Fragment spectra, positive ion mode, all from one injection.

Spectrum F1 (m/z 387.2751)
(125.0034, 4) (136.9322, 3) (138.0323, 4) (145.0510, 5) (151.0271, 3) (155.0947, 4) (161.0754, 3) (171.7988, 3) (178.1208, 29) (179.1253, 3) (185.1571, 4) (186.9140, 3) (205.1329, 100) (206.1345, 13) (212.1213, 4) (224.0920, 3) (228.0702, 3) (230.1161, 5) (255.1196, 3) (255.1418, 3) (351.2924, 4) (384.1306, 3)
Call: The ion is C20H36N4NaO2+. Eluted at 236 s.
Fragment ions: m/z 145.0510 C7H5N4+ | m/z 178.1208 C9H17NNaO+ | m/z 230.1161 C12H17NNaO2+

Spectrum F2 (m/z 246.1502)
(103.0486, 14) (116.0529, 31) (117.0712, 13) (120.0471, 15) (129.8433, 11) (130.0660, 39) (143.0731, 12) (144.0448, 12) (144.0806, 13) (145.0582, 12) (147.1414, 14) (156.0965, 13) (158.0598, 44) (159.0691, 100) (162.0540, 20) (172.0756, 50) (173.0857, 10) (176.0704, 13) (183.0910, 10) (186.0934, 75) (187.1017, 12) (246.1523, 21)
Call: Ion C15H20NO2+, likely [M+H]+ of C15H19NO2; structure open. Eluted at 307 s.
Fragment ions: m/z 117.0712 C9H9+ | m/z 130.0660 C9H8N+ | m/z 144.0448 C9H6NO+ | m/z 144.0806 C10H10N+ | m/z 158.0598 C10H8NO+ (loss of C5H12O) | m/z 162.0540 C9H8NO2+ (loss of C6H12) | m/z 172.0756 C11H10NO+ (loss of C4H10O) | m/z 176.0704 C10H10NO2+ (loss of C5H10)
Ranked candidates for C15H19NO2 [M+H]+: 0.47 2-hexyl-1-hydroxyquinolin-4-one, CCCCCCc1cc(=O)c2ccccc2n1O | 0.53 other

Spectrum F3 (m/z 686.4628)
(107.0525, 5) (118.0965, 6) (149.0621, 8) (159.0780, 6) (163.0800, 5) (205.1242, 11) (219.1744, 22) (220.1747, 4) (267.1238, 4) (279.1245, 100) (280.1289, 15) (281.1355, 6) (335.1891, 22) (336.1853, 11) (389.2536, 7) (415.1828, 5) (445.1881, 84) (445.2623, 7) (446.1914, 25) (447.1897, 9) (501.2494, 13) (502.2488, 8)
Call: The ion is C40H64NO8+. Class: Benzene and substituted derivatives. Eluted at 557 s.
Fragment ions: m/z 219.1744 C15H23O+ | m/z 267.1238 C14H19O5+ | m/z 279.1245 C15H19O5+ | m/z 389.2536 C20H37O7+ | m/z 445.1881 C24H29O8+ | m/z 445.2623 C26H37O6+ | m/z 501.2494 C28H37O8+

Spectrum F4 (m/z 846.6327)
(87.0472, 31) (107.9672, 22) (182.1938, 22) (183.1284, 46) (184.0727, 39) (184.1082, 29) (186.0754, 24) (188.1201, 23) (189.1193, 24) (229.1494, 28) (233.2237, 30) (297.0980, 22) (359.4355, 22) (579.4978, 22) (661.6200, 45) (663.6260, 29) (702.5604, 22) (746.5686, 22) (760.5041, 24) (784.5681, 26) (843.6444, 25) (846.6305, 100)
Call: [M+H]+ of PC O-42:7, C50H88NO7P (rule-based lipid annotation). Sum composition; the individual chains are not resolved. Eluted at 789 s.
Fragment ions: m/z 184.0727 C5H15NO4P+ | m/z 184.1082 C6H19NO3P+ | m/z 186.0754 C8H12NO4+ | m/z 702.5604 C43H77NO4P+ | m/z 784.5681 C47H79NO6P+ (loss of C3H10O) | m/z 846.6305 C50H89NO7P+ precursor

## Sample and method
Species named by the depositors: Homo sapiens
MS platform: maXis
Study design: Cystic fibrosis bacterial and fungal isolates were grown in artificial sputum medium in plate format and profiled by LC-MS/MS. The design is a collection of isolates with blanks and mixed-culture controls, not a designed comparison.
Preparation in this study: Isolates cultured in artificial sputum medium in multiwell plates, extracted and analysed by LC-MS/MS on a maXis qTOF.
Medium: artificial sputum medium
Material: culture
Study: CF Strains ASM Media
Accession: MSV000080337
